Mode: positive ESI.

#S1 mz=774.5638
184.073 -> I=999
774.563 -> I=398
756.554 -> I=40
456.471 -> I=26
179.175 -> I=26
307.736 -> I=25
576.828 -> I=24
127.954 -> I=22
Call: The ion is C42H81NO9P+. Likely class: Glycerophospholipids. tR 6.1 min. Collision energy 23.
Peaks: m/z 184.073 C5H15NO4P+; m/z 756.554 C42H79NO8P+; m/z 774.563 precursor

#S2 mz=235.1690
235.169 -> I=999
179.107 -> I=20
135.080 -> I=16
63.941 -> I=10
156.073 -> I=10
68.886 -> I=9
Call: The ion is C15H23O2+. tR 6.1 min. Collision energy 23.
Peaks: m/z 135.080 C9H11O+; m/z 179.107 C11H15O2+; m/z 235.169 precursor
Candidates for C15H22O2 [M+H]+, with the chance of each: 5-methoxy-2,3,4-trimethyl-6-(3-methylbut-2-enyl)phenol, COc1c(C)c(C)c(C)c(O)c1CC=C(C)C (10%); something else (90%)

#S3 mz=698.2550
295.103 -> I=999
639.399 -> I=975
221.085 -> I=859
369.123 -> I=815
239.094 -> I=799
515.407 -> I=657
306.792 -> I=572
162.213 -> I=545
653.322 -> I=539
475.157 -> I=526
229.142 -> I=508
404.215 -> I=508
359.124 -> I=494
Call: Unassigned. tR 6.1 min. Collision energy 23.

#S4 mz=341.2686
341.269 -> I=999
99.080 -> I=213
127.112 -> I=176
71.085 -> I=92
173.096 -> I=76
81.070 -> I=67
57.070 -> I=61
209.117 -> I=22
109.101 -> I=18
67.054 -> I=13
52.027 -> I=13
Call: The ion is C20H37O4+. tR 6.2 min. Collision energy 23.
Peaks: m/z 57.070 C4H9+; m/z 67.054 C5H7+; m/z 71.085 C5H11+; m/z 81.070 C6H9+; m/z 99.080 C6H11O+; m/z 109.101 C8H13+; m/z 127.112 C8H15O+; m/z 173.096 C12H13O+; m/z 341.269 precursor

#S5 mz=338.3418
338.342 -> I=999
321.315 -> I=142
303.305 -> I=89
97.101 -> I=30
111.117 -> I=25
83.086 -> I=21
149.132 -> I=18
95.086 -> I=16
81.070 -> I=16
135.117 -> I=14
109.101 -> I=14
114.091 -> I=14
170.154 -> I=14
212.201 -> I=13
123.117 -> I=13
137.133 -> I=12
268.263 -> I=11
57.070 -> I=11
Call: The ion is C22H44NO+. Likely class: Fatty Acyls. tR 6.3 min. Collision energy 23.
Peaks: m/z 57.070 C4H9+; m/z 81.070 C6H9+; m/z 83.086 C6H11+; m/z 95.086 C7H11+; m/z 97.101 C7H13+; m/z 109.101 C8H13+; m/z 111.117 C8H15+; m/z 114.091 C6H12NO+; m/z 123.117 C9H15+; m/z 135.117 C10H15+; m/z 137.133 C10H17+; m/z 149.132 C11H17+; m/z 170.154 C10H20NO+; m/z 212.201 C13H26NO+; m/z 268.263 C17H34NO+; m/z 303.305 C22H39+; m/z 321.315 C22H41O+; m/z 338.342 precursor

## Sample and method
Species: Homo sapiens
MS platform: Thermo Orbitrap Exploris 240
Time: 72 hours post infection
Treatment: mock infection
Material: cultured fibroblast cells
Strain: HFF-hTERT fibroblasts
Run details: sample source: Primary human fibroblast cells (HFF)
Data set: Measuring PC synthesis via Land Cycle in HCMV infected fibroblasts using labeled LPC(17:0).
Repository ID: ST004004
